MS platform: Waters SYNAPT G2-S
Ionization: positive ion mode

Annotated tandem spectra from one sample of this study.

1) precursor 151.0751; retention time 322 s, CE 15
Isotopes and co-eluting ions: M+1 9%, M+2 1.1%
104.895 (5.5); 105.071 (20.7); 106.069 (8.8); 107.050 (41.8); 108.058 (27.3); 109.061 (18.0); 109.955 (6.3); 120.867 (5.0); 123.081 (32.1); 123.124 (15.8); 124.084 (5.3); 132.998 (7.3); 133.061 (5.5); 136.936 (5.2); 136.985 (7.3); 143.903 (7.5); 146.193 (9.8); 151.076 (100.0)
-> The ion is C9H11O2+. Estimated probability 0.98.
Assigned peaks: m/z 151.076 precursor | m/z 123.081 C8H11O+ (CO lost) | m/z 107.050 C7H7O+ (C2H4O lost) | m/z 105.071 C8H9+ (CH2O2 lost)

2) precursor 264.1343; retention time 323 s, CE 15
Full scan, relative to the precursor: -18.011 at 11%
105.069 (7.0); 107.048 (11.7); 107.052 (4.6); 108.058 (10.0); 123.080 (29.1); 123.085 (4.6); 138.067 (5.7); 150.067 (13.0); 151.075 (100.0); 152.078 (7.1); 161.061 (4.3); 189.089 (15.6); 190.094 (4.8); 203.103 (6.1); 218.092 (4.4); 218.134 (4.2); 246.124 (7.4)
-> Formula only (level 4): C13H17N3O3, [M+H]+.
Assigned peaks: m/z 246.124 C13H16N3O2+ (H2O lost) | m/z 218.092 C11H12N3O2+ (C2H6O lost) | m/z 161.061 C10H9O2+ | m/z 151.075 C9H11O2+ | m/z 150.067 C7H8N3O+ | m/z 123.080 C8H11O+ | m/z 107.048 C7H7O+ | m/z 105.069 C8H9+

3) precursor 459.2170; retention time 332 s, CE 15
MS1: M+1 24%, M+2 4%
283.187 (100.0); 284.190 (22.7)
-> Likely formula C20H36O10 ([M+Na]+, ion C20H36NaO10+). Estimated probability 0.97.
Assigned peaks: m/z 283.187 C14H28NaO4+

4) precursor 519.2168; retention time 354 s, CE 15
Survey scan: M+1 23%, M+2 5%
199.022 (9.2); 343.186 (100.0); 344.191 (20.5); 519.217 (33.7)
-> Likely formula C25H36O10 ([M+Na]+, ion C25H36NaO10+). Estimated probability 0.93.
Assigned peaks: m/z 519.217 precursor | m/z 343.186 C19H28NaO4+ | m/z 199.022 C6H8NaO6+

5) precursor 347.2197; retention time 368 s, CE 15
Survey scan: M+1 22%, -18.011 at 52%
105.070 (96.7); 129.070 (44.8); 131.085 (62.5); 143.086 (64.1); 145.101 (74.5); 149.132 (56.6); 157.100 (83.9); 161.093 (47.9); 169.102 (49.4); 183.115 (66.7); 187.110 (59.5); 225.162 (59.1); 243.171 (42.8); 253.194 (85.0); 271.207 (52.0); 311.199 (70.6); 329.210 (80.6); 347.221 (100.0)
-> The ion is C21H31O4+. Estimated probability 1.00.
Assigned peaks: m/z 347.221 precursor | m/z 329.210 C21H29O3+ (H2O lost) | m/z 311.199 C21H27O2+ (2 H2O lost) | m/z 271.207 C19H27O+ (C2H4O3 lost) | m/z 253.194 C19H25+ (C2H6O4 lost) | m/z 169.102 C13H13+ | m/z 157.100 C12H13+ | m/z 149.132 C11H17+ | m/z 145.101 C11H13+ | m/z 143.086 C11H11+ | m/z 131.085 C10H11+ | m/z 129.070 C10H9+ | m/z 105.070 C8H9+
Possible structures (probability): Tetrahydrocortisone, CC12CCC(O)CC1CCC1C2C(=O)CC2(C)C1CCC2(O)C(=O)CO as [M+H-H2O]+, p=30% | CC12CCCC=C1CCC1C2C(=O)CC2(C)C1CCC2(O)C(=O)CO as [M+H]+, p=25% | CC1=C(C=CC2=CCCC3(C)C2CCC3(O)C(=O)CO)CC(O)CC1 as [M+H]+, p=16% | not listed, p=29%

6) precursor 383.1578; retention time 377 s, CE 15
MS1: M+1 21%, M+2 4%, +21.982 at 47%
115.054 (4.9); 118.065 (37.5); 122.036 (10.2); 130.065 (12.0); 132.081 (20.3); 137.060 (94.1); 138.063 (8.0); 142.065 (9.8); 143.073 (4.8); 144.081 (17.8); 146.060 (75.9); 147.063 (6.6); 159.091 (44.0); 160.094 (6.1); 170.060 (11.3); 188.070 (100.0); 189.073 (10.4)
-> Level 3: related to the [M+H]+ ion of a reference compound, O=C(CCc1ccccc1)NC(Cc1c[nH]c2ccccc12)C(=O)O, with +CH2O2 (+46.0055 Da). Formula C21H22N2O5, [M+H]+. The formula is firmer than the structure.
Assigned peaks: m/z 188.070 C11H10NO2+ | m/z 170.060 C11H8NO+ | m/z 159.091 C10H11N2+ | m/z 146.060 C9H8NO+ | m/z 144.081 C10H10N+ | m/z 142.065 C10H8N+ | m/z 137.060 C8H9O2+ | m/z 132.081 C9H10N+ | m/z 130.065 C9H8N+ | m/z 118.065 C8H8N+ | m/z 115.054 C9H7+

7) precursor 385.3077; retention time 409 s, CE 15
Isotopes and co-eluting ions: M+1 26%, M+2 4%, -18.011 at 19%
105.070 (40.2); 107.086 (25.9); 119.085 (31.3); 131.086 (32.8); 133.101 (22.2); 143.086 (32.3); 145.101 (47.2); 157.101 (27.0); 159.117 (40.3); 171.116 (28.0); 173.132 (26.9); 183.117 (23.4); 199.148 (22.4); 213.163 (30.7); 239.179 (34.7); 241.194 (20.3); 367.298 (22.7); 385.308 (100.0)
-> The ion is C26H41O2+. Class: Steroids and steroid derivatives. Estimated probability 1.00.
Assigned peaks: m/z 385.308 precursor | m/z 367.298 C26H39O+ (H2O lost) | m/z 241.194 C18H25+ | m/z 239.179 C18H23+ | m/z 213.163 C16H21+ | m/z 199.148 C15H19+ | m/z 183.117 C14H15+ | m/z 173.132 C13H17+ | m/z 171.116 C13H15+ | m/z 159.117 C12H15+ | m/z 157.101 C12H13+ | m/z 145.101 C11H13+ | m/z 143.086 C11H11+ | m/z 133.101 C10H13+ | m/z 131.086 C10H11+ | m/z 119.085 C9H11+ | m/z 107.086 C8H11+ | m/z 105.070 C8H9+

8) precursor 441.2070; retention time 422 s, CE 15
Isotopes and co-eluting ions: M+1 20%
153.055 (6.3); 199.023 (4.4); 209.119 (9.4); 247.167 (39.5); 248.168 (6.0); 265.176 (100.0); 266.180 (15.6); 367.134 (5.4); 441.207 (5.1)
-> Likely formula C20H34O9 ([M+Na]+, ion C20H34NaO9+). Estimated probability 0.91.
Assigned peaks: m/z 441.207 precursor | m/z 367.134 C16H24NaO8+ (C4H10O lost) | m/z 265.176 C14H26NaO3+ | m/z 247.167 C14H24NaO2+ | m/z 209.119 C12H17O3+ | m/z 153.055 C8H9O3+

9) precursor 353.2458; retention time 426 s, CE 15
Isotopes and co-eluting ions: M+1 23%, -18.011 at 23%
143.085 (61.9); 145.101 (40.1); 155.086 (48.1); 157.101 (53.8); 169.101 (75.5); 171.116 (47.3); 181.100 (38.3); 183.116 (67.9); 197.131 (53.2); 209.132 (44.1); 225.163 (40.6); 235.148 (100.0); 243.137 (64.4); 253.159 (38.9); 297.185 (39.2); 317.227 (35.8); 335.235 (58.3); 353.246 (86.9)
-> The ion is C24H33O2+. Estimated probability 0.97.
Assigned peaks: m/z 353.246 precursor | m/z 335.235 C24H31O+ (H2O lost) | m/z 317.227 C24H29+ (2 H2O lost) | m/z 297.185 C20H25O2+ (C4H8 lost) | m/z 253.159 C18H21O+ | m/z 243.137 C16H19O2+ | m/z 235.148 C18H19+ | m/z 225.163 C17H21+ | m/z 209.132 C16H17+ | m/z 197.131 C15H17+ | m/z 183.116 C14H15+ | m/z 181.100 C14H13+ | m/z 171.116 C13H15+ | m/z 169.101 C13H13+ | m/z 157.101 C12H13+ | m/z 155.086 C12H11+ | m/z 145.101 C11H13+ | m/z 143.085 C11H11+

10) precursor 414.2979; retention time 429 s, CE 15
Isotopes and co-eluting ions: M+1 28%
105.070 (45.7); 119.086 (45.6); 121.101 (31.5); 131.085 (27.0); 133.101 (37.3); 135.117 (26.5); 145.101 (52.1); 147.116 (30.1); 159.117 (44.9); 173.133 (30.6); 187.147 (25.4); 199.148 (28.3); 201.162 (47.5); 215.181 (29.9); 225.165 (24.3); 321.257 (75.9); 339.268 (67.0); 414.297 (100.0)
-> The ion is C26H40NO3+. Class: Steroids and steroid derivatives. Estimated probability 1.00.
Assigned peaks: m/z 414.297 precursor | m/z 339.268 C24H35O+ (C2H5NO2 lost) | m/z 321.257 C24H33+ (C2H7NO3 lost) | m/z 225.165 C17H21+ | m/z 215.181 C16H23+ | m/z 199.148 C15H19+ | m/z 187.147 C14H19+ | m/z 173.133 C13H17+ | m/z 159.117 C12H15+ | m/z 147.116 C11H15+ | m/z 145.101 C11H13+ | m/z 135.117 C10H15+ | m/z 133.101 C10H13+ | m/z 131.085 C10H11+ | m/z 121.101 C9H13+ | m/z 119.086 C9H11+ | m/z 105.070 C8H9+

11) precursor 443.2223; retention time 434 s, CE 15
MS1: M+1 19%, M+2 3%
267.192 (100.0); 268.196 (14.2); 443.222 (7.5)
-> Likely formula C20H36O9 ([M+Na]+, ion C20H36NaO9+). Estimated probability 0.90.
Assigned peaks: m/z 443.222 precursor | m/z 267.192 C14H28NaO3+

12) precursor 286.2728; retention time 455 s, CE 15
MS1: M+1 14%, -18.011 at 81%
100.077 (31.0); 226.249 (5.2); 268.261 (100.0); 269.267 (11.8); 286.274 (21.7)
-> The ion is C17H36NO2+. Estimated probability 0.98.
Assigned peaks: m/z 286.274 precursor | m/z 268.261 C17H34NO+ (H2O lost) | m/z 100.077 C5H10NO+

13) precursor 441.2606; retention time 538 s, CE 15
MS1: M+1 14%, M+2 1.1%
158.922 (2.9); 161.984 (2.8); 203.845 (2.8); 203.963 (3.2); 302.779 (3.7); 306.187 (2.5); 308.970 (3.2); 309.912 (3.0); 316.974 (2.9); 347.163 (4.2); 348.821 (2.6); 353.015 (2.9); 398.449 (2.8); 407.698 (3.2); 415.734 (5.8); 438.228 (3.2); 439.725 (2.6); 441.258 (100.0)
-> No confident match or formula.

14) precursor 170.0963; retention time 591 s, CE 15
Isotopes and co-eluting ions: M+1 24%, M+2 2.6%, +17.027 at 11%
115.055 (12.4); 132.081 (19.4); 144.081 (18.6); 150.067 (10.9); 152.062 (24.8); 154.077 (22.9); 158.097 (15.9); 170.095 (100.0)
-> The ion is C12H12N+. Estimated probability 0.96.
Assigned peaks: m/z 170.095 precursor | m/z 144.081 C10H10N+ (C2H2 lost) | m/z 132.081 C9H10N+ (C3H2 lost) | m/z 115.055 C9H7+ (C3H5N lost)
